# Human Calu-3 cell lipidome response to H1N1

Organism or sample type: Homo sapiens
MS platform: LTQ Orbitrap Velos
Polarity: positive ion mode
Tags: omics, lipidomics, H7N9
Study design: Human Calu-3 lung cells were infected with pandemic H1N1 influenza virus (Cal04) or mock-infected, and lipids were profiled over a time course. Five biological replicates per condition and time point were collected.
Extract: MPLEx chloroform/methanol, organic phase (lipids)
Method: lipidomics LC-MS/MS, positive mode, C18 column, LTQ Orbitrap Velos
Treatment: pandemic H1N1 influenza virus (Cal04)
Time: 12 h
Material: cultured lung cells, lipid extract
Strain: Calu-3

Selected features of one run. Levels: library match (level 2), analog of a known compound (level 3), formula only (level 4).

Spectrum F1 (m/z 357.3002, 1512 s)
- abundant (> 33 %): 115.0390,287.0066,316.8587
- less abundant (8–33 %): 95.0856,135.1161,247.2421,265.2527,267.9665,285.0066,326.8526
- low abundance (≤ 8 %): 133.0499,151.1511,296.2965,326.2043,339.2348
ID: C21H41O4+; most likely C21H40O4 as [M+H]+. No structure assigned. Estimated probability 0.94.
Peaks: 265.2527 C18H33O+; 247.2421 C18H31+; 135.1161 C10H15+; 133.0499 C5H9O4+; 115.0390 C5H7O3+; 95.0856 C7H11+

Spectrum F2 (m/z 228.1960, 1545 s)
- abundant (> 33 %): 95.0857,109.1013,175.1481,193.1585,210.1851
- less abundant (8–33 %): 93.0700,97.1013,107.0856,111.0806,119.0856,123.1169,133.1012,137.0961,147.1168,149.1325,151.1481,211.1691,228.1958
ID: Composition C13H26NO2+; not identified further. Estimated probability 1.00.
Peaks: 228.1958 C13H26NO2+ precursor; 211.1691 C13H23O2+; 210.1851 C13H24NO+; 193.1585 C13H21O+; 175.1481 C13H19+; 151.1481 C11H19+; 149.1325 C11H17+; 147.1168 C11H15+; 133.1012 C10H13+; 123.1169 C9H15+; 119.0856 C9H11+; 111.0806 C7H11O+; 109.1013 C8H13+; 107.0856 C8H11+; 97.1013 C7H13+; 95.0857 C7H11+; 93.0700 C7H9+

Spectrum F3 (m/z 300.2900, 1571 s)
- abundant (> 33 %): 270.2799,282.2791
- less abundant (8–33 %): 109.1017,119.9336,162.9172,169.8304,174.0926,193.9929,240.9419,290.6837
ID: C18H38NO2+; most likely C18H37NO2 as [M+H]+. No structure assigned. Estimated probability 0.95.
Peaks: 282.2791 C18H36NO+; 270.2799 C17H36NO+; 109.1017 C8H13+

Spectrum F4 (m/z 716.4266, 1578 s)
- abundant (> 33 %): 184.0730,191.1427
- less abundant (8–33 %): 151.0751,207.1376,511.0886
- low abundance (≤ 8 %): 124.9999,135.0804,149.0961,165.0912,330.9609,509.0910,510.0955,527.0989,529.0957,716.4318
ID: phosphatidylcholine; PC 32:9; C40H62NO8P; [M+H]+.
Peaks: 716.4318 C40H63NO8P+ precursor; 207.1376 C13H19O2+; 191.1427 C13H19O+; 184.0730 C5H15NO4P+; 151.0751 C9H11O2+; 135.0804 C9H11O+

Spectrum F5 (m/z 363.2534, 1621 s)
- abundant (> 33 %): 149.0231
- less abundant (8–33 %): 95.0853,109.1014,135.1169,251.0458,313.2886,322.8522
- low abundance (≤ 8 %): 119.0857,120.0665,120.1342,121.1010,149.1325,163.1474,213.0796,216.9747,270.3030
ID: C22H35O4+; most likely C22H34O4 as [M+H]+. No structure assigned. Class: Benzene and substituted derivatives. Estimated probability 0.92.
Ranked candidates for C22H34O4 [M+H]+: Diheptyl phthalate, CCCCCCCOC(=O)c1ccccc1C(=O)OCCCCCCC, p=0.09; 2-tetradecoxycarbonylbenzoic acid, CCCCCCCCCCCCCCOC(=O)c1ccccc1C(=O)O, p=0.05; Diisoheptyl phthalate, CC(C)CCCCOC(=O)c1ccccc1C(=O)OCCCCC(C)C, p=0.04; something else, p=0.82
Peaks: 163.1474 C12H19+; 149.1325 C11H17+; 149.0231 C8H5O3+; 135.1169 C10H15+; 121.1010 C9H13+; 119.0857 C9H11+; 109.1014 C8H13+; 95.0853 C7H11+

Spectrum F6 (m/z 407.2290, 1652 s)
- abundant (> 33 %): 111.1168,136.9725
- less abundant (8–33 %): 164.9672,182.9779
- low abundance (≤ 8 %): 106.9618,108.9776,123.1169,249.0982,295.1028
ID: C20H39O4S2+; most likely C20H38O4S2 as [M+H]+. No structure assigned. Estimated probability 0.97.
Ranked candidates for C20H38O4S2 [M+H]+: CCCCC(CC)COC(=O)CSSCC(=O)OCC(CC)CCCC, p=0.14; CC(C)CCCCCOC(=O)CSSCC(=O)OCCCCCC(C)C, p=0.12; octyl 2-[(2-octoxy-2-oxoethyl)disulfanyl]acetate, CCCCCCCCOC(=O)CSSCC(=O)OCCCCCCCC, p=0.06; something else, p=0.68
Peaks: 295.1028 C12H23O4S2+; 182.9779 C4H7O4S2+; 164.9672 C4H5O3S2+; 136.9725 C3H5O2S2+; 111.1168 C8H15+; 108.9776 C2H5OS2+

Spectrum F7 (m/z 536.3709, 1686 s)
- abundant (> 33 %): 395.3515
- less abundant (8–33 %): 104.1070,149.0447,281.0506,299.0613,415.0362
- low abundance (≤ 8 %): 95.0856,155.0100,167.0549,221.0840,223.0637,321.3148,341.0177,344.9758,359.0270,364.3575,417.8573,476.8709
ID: Level 3: LPE 22:1 | C27H54NO7P | [M+H]+.
Peaks: 395.3515 C25H47O3+; 364.3575 C24H46NO+; 321.3148 C22H41O+; 155.0100 C3H8O5P+

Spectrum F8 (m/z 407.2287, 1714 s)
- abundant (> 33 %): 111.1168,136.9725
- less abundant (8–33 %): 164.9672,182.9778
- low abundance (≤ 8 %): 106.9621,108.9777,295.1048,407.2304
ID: C20H39O4S2+; most likely C20H38O4S2 as [M+H]+. No structure assigned. Estimated probability 0.97.
Ranked candidates for C20H38O4S2 [M+H]+: CCCCC(CC)COC(=O)CSSCC(=O)OCC(CC)CCCC, p=0.14; CC(C)CCCCCOC(=O)CSSCC(=O)OCCCCCC(C)C, p=0.12; octyl 2-[(2-octoxy-2-oxoethyl)disulfanyl]acetate, CCCCCCCCOC(=O)CSSCC(=O)OCCCCCCCC, p=0.06; something else, p=0.68
Peaks: 407.2304 C20H39O4S2+ precursor; 182.9778 C4H7O4S2+; 164.9672 C4H5O3S2+; 136.9725 C3H5O2S2+; 111.1168 C8H15+; 108.9777 C2H5OS2+; 106.9621 C2H3OS2+

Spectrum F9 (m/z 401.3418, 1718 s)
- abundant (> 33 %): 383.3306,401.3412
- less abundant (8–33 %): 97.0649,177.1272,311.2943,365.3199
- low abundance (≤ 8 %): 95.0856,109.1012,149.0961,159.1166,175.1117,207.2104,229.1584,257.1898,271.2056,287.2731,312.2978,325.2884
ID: [M+H]+ of C27H44O2. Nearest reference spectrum 7-alpha-hydroxy-4-cholesten-3-one, CC(C)CCCC(C)C1CCC2C3C(O)CC4=CC(=O)CCC4(C)C3CCC12C; the fit is partial, so an isomer is as likely. Alternative with the same formula: 7alpha-Hydroxy-4-cholesten-3-one (CC(C)CCCC(C)C1CCC2C3C(O)C=C4CC(=O)CCC4(C)C3CCC12C). (Lipids and lipid-like molecules > Steroids and steroid derivatives).
Peaks: 401.3412 C27H45O2+ precursor; 383.3306 C27H43O+; 365.3199 C27H41+; 325.2884 C24H37+; 287.2731 C21H35+; 271.2056 C19H27O+; 257.1898 C18H25O+; 229.1584 C16H21O+; 207.2104 C15H27+; 177.1272 C12H17O+; 175.1117 C12H15O+; 149.0961 C10H13O+; 109.1012 C8H13+; 97.0649 C6H9O+; 95.0856 C7H11+

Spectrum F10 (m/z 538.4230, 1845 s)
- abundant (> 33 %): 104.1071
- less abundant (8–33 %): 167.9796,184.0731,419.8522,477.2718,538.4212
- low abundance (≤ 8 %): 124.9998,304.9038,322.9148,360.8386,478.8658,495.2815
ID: C28H61NO6P+; most likely C28H60NO6P as [M+H]+. No structure assigned. Estimated probability 0.97.
Peaks: 538.4212 C28H61NO6P+ precursor; 184.0731 C5H15NO4P+; 124.9998 C2H6O4P+; 104.1071 C5H14NO+

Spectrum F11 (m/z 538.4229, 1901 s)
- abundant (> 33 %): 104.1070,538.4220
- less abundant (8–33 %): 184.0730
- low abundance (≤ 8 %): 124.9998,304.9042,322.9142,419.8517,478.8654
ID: C28H61NO6P+; most likely C28H60NO6P as [M+H]+. No structure assigned. Estimated probability 0.96.
Peaks: 538.4220 C28H61NO6P+ precursor; 184.0730 C5H15NO4P+; 104.1070 C5H14NO+

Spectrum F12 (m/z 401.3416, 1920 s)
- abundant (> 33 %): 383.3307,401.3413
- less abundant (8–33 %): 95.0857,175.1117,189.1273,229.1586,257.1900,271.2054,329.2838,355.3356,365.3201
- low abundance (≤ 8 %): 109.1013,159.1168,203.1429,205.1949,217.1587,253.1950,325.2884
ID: Composition C27H45O2+; not identified further. Estimated probability 0.99.
Peaks: 401.3413 C27H45O2+ precursor; 383.3307 C27H43O+; 365.3201 C27H41+; 355.3356 C26H43+; 329.2838 C23H37O+; 325.2884 C24H37+; 271.2054 C19H27O+; 257.1900 C18H25O+; 229.1586 C16H21O+; 217.1587 C15H21O+; 205.1949 C15H25+; 203.1429 C14H19O+; 189.1273 C13H17O+; 175.1117 C12H15O+; 159.1168 C12H15+; 109.1013 C8H13+; 95.0857 C7H11+

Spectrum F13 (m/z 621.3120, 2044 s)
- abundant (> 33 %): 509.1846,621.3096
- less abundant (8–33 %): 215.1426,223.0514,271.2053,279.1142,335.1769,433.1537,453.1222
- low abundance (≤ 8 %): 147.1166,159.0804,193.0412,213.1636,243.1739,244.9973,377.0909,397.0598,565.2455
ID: C33H51O7P2+; most likely C33H50O7P2 as [M+H]+. No structure assigned. Estimated probability 0.96.
Ranked candidates for C33H50O7P2 [M+H]+: CC(C)(C)c1ccc(OP2OCC3(CO2)COP(=O)(Oc2ccc(C(C)(C)C)cc2C(C)(C)C)OC3)c(C(C)(C)C)c1, p=0.30; CC(C)(C)c1ccc(OP2(=O)OCC3(CO2)COP(=O)(c2ccc(C(C)(C)C)cc2C(C)(C)C)OC3)c(C(C)(C)C)c1 (in silico), p=0.04; something else, p=0.66
Peaks: 621.3096 C33H51O7P2+ precursor; 565.2455 C29H43O7P2+; 509.1846 C25H35O7P2+; 453.1222 C21H27O7P2+; 433.1537 C19H31O7P2+; 397.0598 C17H19O7P2+; 377.0909 C15H23O7P2+; 335.1769 C19H28O3P+; 279.1142 C15H20O3P+; 271.2053 C19H27O+; 244.9973 C5H11O7P2+; 243.1739 C17H23O+; 223.0514 C11H12O3P+; 215.1426 C15H19O+; 213.1636 C16H21+; 159.0804 C11H11O+; 147.1166 C11H15+

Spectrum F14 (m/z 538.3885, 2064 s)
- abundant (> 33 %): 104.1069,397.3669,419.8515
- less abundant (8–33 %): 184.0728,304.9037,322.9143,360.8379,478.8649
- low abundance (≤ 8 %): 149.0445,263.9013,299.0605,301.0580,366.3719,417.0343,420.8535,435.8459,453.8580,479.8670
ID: Composition C27H57NO7P+; not identified further. Class: Glycerophospholipids. Estimated probability 1.00.
Peaks: 397.3669 C25H49O3+; 366.3719 C24H48NO+; 184.0728 C5H15NO4P+; 104.1069 C5H14NO+

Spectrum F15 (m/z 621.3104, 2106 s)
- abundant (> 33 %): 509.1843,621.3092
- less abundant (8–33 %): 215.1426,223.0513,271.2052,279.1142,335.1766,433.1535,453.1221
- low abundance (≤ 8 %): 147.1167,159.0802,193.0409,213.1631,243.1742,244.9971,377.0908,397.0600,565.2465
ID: C33H51O7P2+; most likely C33H50O7P2 as [M+H]+. No structure assigned. Class: Benzene and substituted derivatives. Estimated probability 0.96.
Ranked candidates for C33H50O7P2 [M+H]+: CC(C)(C)c1ccc(OP2OCC3(CO2)COP(=O)(Oc2ccc(C(C)(C)C)cc2C(C)(C)C)OC3)c(C(C)(C)C)c1, p=0.30; CC(C)(C)c1ccc(OP2(=O)OCC3(CO2)COP(=O)(c2ccc(C(C)(C)C)cc2C(C)(C)C)OC3)c(C(C)(C)C)c1 (in silico), p=0.04; something else, p=0.66
Peaks: 621.3092 C33H51O7P2+ precursor; 565.2465 C29H43O7P2+; 509.1843 C25H35O7P2+; 453.1221 C21H27O7P2+; 433.1535 C19H31O7P2+; 397.0600 C17H19O7P2+; 377.0908 C15H23O7P2+; 279.1142 C15H20O3P+; 271.2052 C19H27O+; 244.9971 C5H11O7P2+; 243.1742 C17H23O+; 223.0513 C11H12O3P+; 215.1426 C15H19O+; 213.1631 C16H21+; 159.0802 C11H11O+; 147.1167 C11H15+

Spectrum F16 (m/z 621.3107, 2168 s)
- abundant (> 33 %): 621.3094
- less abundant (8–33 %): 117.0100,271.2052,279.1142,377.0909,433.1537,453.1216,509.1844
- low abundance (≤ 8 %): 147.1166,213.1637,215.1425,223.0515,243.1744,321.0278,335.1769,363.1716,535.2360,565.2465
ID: C33H51O7P2+; most likely C33H50O7P2 as [M+H]+. No structure assigned. Class: Benzene and substituted derivatives. Estimated probability 0.94.
Ranked candidates for C33H50O7P2 [M+H]+: CC(C)(C)c1ccc(OP2OCC3(CO2)COP(=O)(Oc2ccc(C(C)(C)C)cc2C(C)(C)C)OC3)c(C(C)(C)C)c1, p=0.30; CC(C)(C)c1ccc(OP2(=O)OCC3(CO2)COP(=O)(c2ccc(C(C)(C)C)cc2C(C)(C)C)OC3)c(C(C)(C)C)c1 (in silico), p=0.04; something else, p=0.66
Peaks: 621.3094 C33H51O7P2+ precursor; 565.2465 C29H43O7P2+; 535.2360 C28H41O6P2+; 509.1844 C25H35O7P2+; 453.1216 C21H27O7P2+; 433.1537 C19H31O7P2+; 377.0909 C15H23O7P2+; 335.1769 C19H28O3P+; 321.0278 C11H15O7P2+; 279.1142 C15H20O3P+; 271.2052 C19H27O+; 243.1744 C17H23O+; 223.0515 C11H12O3P+; 215.1425 C15H19O+; 213.1637 C16H21+; 147.1166 C11H15+

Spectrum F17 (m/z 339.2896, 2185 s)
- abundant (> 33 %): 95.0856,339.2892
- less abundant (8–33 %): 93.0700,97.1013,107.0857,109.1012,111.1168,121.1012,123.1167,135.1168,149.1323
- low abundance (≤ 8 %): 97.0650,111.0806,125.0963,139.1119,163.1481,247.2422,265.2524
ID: Composition C21H39O3+; not identified further. Estimated probability 1.00.
Peaks: 339.2892 C21H39O3+ precursor; 265.2524 C18H33O+; 247.2422 C18H31+; 163.1481 C12H19+; 149.1323 C11H17+; 139.1119 C9H15O+; 135.1168 C10H15+; 125.0963 C8H13O+; 123.1167 C9H15+; 121.1012 C9H13+; 111.1168 C8H15+; 111.0806 C7H11O+; 109.1012 C8H13+; 107.0857 C8H11+; 97.1013 C7H13+; 97.0650 C6H9O+; 95.0856 C7H11+; 93.0700 C7H9+

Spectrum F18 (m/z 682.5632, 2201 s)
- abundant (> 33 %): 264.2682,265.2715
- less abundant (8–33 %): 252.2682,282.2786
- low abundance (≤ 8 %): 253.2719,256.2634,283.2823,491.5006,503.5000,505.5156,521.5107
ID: C40H76NO7+; most likely C40H77NO8 as [M+H-H2O]+. No structure assigned. Class: Sphingolipids. Estimated probability 0.92.
Peaks: 521.5107 C38H65+; 282.2786 C18H36NO+; 264.2682 C18H34N+; 252.2682 C17H34N+

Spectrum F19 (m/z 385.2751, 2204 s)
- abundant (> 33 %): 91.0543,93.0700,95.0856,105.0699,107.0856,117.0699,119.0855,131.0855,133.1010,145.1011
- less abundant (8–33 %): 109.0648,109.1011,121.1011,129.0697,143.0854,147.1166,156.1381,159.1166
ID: Composition C25H37O3+; not identified further. Estimated probability 1.00.
Peaks: 159.1166 C12H15+; 147.1166 C11H15+; 145.1011 C11H13+; 143.0854 C11H11+; 133.1010 C10H13+; 131.0855 C10H11+; 129.0697 C10H9+; 121.1011 C9H13+; 119.0855 C9H11+; 117.0699 C9H9+; 109.1011 C8H13+; 109.0648 C7H9O+; 107.0856 C8H11+; 105.0699 C8H9+; 95.0856 C7H11+; 93.0700 C7H9+; 91.0543 C7H7+

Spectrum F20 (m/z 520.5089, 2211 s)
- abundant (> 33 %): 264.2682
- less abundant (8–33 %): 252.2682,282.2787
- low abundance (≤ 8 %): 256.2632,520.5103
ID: Cer 18:1;O2/16:0, C34H67NO3, [M+H-H2O]+; ceramide by its class-specific fragments. Double-bond positions are not determined.
Peaks: 520.5103 C34H66NO2+ precursor; 282.2787 C18H36NO+; 264.2682 C18H34N+; 252.2682 C17H34N+

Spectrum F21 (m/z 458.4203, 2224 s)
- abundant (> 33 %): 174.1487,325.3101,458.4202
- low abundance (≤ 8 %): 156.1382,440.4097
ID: C27H56NO4+; most likely C27H55NO4 as [M+H]+. No structure assigned. Class: Fatty Acyls. Estimated probability 0.94.
Ranked candidates for C27H55NO4 [M+H]+: CCCCCCCCCCCCCCCCCC(=O)OC(C)CN(CC(C)O)CC(C)O (in silico), p=0.10; something else, p=0.90
Peaks: 458.4202 C27H56NO4+ precursor; 440.4097 C27H54NO3+; 325.3101 C21H41O2+; 174.1487 C9H20NO2+; 156.1382 C9H18NO+

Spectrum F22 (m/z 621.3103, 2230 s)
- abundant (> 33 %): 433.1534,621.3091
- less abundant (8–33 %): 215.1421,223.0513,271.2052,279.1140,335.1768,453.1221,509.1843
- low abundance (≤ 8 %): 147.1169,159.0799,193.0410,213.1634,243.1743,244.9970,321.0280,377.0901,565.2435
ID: C33H51O7P2+; most likely C33H50O7P2 as [M+H]+. No structure assigned. Class: Benzene and substituted derivatives. Estimated probability 0.96.
Ranked candidates for C33H50O7P2 [M+H]+: CC(C)(C)c1ccc(OP2OCC3(CO2)COP(=O)(Oc2ccc(C(C)(C)C)cc2C(C)(C)C)OC3)c(C(C)(C)C)c1, p=0.30; CC(C)(C)c1ccc(OP2(=O)OCC3(CO2)COP(=O)(c2ccc(C(C)(C)C)cc2C(C)(C)C)OC3)c(C(C)(C)C)c1 (in silico), p=0.04; something else, p=0.66
Peaks: 621.3091 C33H51O7P2+ precursor; 509.1843 C25H35O7P2+; 453.1221 C21H27O7P2+; 433.1534 C19H31O7P2+; 377.0901 C15H23O7P2+; 335.1768 C19H28O3P+; 321.0280 C11H15O7P2+; 279.1140 C15H20O3P+; 271.2052 C19H27O+; 244.9970 C5H11O7P2+; 243.1743 C17H23O+; 223.0513 C11H12O3P+; 215.1421 C15H19O+; 213.1634 C16H21+; 159.0799 C11H11O+; 147.1169 C11H15+

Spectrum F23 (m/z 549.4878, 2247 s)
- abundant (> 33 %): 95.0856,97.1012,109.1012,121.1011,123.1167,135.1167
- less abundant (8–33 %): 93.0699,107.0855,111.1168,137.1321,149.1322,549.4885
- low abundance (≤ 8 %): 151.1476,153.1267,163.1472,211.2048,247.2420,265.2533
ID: C35H65O4+; most likely C35H66O5 as [M+H-H2O]+. No structure assigned. Class: Glycerolipids. Estimated probability 0.91.
Peaks: 549.4885 C35H65O4+ precursor; 265.2533 C18H33O+; 247.2420 C18H31+; 211.2048 C14H27O+; 163.1472 C12H19+; 151.1476 C11H19+; 149.1322 C11H17+; 137.1321 C10H17+; 135.1167 C10H15+; 123.1167 C9H15+; 121.1011 C9H13+; 111.1168 C8H15+; 109.1012 C8H13+; 107.0855 C8H11+; 97.1012 C7H13+; 95.0856 C7H11+; 93.0699 C7H9+

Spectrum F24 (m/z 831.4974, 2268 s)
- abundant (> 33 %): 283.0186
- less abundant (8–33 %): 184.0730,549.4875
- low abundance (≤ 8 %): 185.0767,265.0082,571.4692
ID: C41H77NaO13P+; most likely C41H77O13P as [M+Na]+. No structure assigned. Class: Glycerophospholipids. Estimated probability 0.99.
Peaks: 283.0186 C6H13NaO9P+; 184.0730 C9H12O4+•

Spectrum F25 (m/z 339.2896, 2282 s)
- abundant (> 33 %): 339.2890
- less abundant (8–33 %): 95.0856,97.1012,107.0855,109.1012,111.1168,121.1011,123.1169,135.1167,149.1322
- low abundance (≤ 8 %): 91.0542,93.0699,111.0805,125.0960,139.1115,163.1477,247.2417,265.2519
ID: Composition C21H39O3+; not identified further. Estimated probability 1.00.
Peaks: 339.2890 C21H39O3+ precursor; 265.2519 C18H33O+; 247.2417 C18H31+; 163.1477 C12H19+; 149.1322 C11H17+; 139.1115 C9H15O+; 135.1167 C10H15+; 125.0960 C8H13O+; 123.1169 C9H15+; 121.1011 C9H13+; 111.1168 C8H15+; 111.0805 C7H11O+; 109.1012 C8H13+; 107.0855 C8H11+; 97.1012 C7H13+; 95.0856 C7H11+; 93.0699 C7H9+; 91.0542 C7H7+

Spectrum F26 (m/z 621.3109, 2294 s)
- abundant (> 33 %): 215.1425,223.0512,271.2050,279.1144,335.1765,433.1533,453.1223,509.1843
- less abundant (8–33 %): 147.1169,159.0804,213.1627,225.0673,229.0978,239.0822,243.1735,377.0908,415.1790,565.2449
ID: C33H51O7P2+; most likely C33H50O7P2 as [M+H]+. No structure assigned. Class: Benzene and substituted derivatives. Estimated probability 0.94.
Ranked candidates for C33H50O7P2 [M+H]+: CC(C)(C)c1ccc(OP2OCC3(CO2)COP(=O)(Oc2ccc(C(C)(C)C)cc2C(C)(C)C)OC3)c(C(C)(C)C)c1, p=0.30; CC(C)(C)c1ccc(OP2(=O)OCC3(CO2)COP(=O)(c2ccc(C(C)(C)C)cc2C(C)(C)C)OC3)c(C(C)(C)C)c1 (in silico), p=0.04; something else, p=0.66
Peaks: 565.2449 C29H43O7P2+; 509.1843 C25H35O7P2+; 453.1223 C21H27O7P2+; 433.1533 C19H31O7P2+; 415.1790 C20H33O5P2+; 377.0908 C15H23O7P2+; 279.1144 C15H20O3P+; 271.2050 C19H27O+; 243.1735 C17H23O+; 239.0822 C12H16O3P+; 229.0978 C11H18O3P+; 225.0673 C11H14O3P+; 223.0512 C11H12O3P+; 215.1425 C15H19O+; 213.1627 C16H21+; 159.0804 C11H11O+; 147.1169 C11H15+

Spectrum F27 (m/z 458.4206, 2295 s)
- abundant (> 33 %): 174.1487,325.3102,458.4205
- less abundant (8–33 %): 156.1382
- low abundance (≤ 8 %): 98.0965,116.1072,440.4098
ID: C27H56NO4+; most likely C27H55NO4 as [M+H]+. No structure assigned. Estimated probability 0.94.
Ranked candidates for C27H55NO4 [M+H]+: CCCCCCCCCCCCCCCCCC(=O)OC(C)CN(CC(C)O)CC(C)O (in silico), p=0.10; something else, p=0.90
Peaks: 458.4205 C27H56NO4+ precursor; 440.4098 C27H54NO3+; 325.3102 C21H41O2+; 174.1487 C9H20NO2+; 156.1382 C9H18NO+

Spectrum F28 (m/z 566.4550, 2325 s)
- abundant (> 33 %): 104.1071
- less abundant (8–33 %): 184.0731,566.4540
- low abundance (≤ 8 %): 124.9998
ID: Composition C30H65NO6P+; not identified further. Class: Glycerophospholipids. Estimated probability 1.00.
Peaks: 566.4540 C30H65NO6P+ precursor; 184.0731 C5H15NO4P+; 124.9998 C2H6O4P+; 104.1071 C5H14NO+

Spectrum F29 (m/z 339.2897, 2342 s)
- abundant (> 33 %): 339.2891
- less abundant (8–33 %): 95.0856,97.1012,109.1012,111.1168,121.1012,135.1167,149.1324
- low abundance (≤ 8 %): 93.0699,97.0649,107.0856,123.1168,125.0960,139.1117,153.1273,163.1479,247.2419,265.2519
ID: Composition C21H39O3+; not identified further. Estimated probability 1.00.
Peaks: 339.2891 C21H39O3+ precursor; 265.2519 C18H33O+; 247.2419 C18H31+; 163.1479 C12H19+; 153.1273 C10H17O+; 149.1324 C11H17+; 139.1117 C9H15O+; 135.1167 C10H15+; 125.0960 C8H13O+; 123.1168 C9H15+; 121.1012 C9H13+; 111.1168 C8H15+; 109.1012 C8H13+; 107.0856 C8H11+; 97.1012 C7H13+; 97.0649 C6H9O+; 95.0856 C7H11+; 93.0699 C7H9+
